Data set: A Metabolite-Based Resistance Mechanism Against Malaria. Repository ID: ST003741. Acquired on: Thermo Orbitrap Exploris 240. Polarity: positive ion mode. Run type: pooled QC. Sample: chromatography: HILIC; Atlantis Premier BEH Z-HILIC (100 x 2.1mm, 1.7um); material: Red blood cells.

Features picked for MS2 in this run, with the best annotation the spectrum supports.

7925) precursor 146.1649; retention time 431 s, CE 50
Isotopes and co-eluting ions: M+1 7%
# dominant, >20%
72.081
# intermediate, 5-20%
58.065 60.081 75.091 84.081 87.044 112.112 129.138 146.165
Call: [M+H]+, C7H19N3, C(N)CCNCCCCN, spermidine [level 2]. Belongs to Organonitrogen compounds.

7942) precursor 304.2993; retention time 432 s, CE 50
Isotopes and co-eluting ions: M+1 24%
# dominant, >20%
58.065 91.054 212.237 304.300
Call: Main product ions: 212.237 C14H30N+, 91.054 C7H7+, 58.065 C3H8N+. The ion is C21H38N+. Likely class: Benzene and substituted derivatives.

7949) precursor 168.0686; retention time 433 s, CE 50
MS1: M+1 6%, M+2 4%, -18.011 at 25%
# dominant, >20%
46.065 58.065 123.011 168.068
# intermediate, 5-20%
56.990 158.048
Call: The ion is C5H14NO3S+.
Candidates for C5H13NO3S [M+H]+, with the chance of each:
3-(dimethylamino)propane-1-sulfonic acid, CN(C)CCCS(=O)(=O)O (10%)
none of these (90%)

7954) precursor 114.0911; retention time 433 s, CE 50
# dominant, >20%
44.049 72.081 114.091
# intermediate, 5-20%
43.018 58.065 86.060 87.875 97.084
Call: Main product ions: 72.081 C4H10N+, 44.049 C2H6N+, 43.018 C2H3O+. The ion is C6H12NO+.

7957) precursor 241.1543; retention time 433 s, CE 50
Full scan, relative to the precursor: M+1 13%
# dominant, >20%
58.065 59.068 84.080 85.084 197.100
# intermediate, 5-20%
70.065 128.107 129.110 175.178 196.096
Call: Peaks explained: 84.080 C5H10N+, 58.065 C3H8N+. The ion is C12H21N2O3+.
Candidates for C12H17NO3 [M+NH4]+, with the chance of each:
Ethamivan, CCN(CC)C(=O)c1ccc(O)c(OC)c1 (15%)
none of these (85%)

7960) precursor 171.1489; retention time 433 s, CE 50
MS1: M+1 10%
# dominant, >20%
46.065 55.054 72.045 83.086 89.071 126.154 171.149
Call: Assigned ions: 72.045 C3H6NO+, 46.065 C2H8N+. [M+H]+ of C9H18N2O: 3-Cyclohexyl-1,1-dimethylurea, CN(C)C(=O)NC1CCCCC1. Likely class: Organic carbonic acids and derivatives.
Candidates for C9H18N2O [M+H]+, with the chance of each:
3-Cyclohexyl-1,1-dimethylurea, CN(C)C(=O)NC1CCCCC1 (92%)
none of these (8%)

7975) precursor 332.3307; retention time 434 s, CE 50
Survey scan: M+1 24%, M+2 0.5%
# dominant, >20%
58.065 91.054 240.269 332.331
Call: Benzyl-dimethyl-tetradecylammonium, CCCCCCCCCCCCCC[N+](C)(C)Cc1ccccc1 or a close isomer (C23H42N, [M]+). Likely class: Benzene and substituted derivatives.
Candidates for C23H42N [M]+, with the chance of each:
Benzyl-dimethyl-tetradecylammonium, CCCCCCCCCCCCCC[N+](C)(C)Cc1ccccc1 (97%)
none of these (3%)

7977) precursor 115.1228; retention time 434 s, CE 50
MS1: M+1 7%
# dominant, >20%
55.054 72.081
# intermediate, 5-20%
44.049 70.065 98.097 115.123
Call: C6H15N2+; most likely C6H14N2 as [M+H]+. No structure assigned.
Candidates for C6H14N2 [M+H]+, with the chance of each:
2,4,5-trimethylimidazolidine, CC1NC(C)C(C)N1 (5%)
2-methyl-1,3-diazepane, CC1NCCCCN1 (4%)
N'-ethenylbutane-1,4-diamine, C=CNCCCCN (4%)
2-(aziridin-1-yl)-2-methylpropan-1-amine, CC(C)(CN)N1CC1 (3%)
none of these (84%)
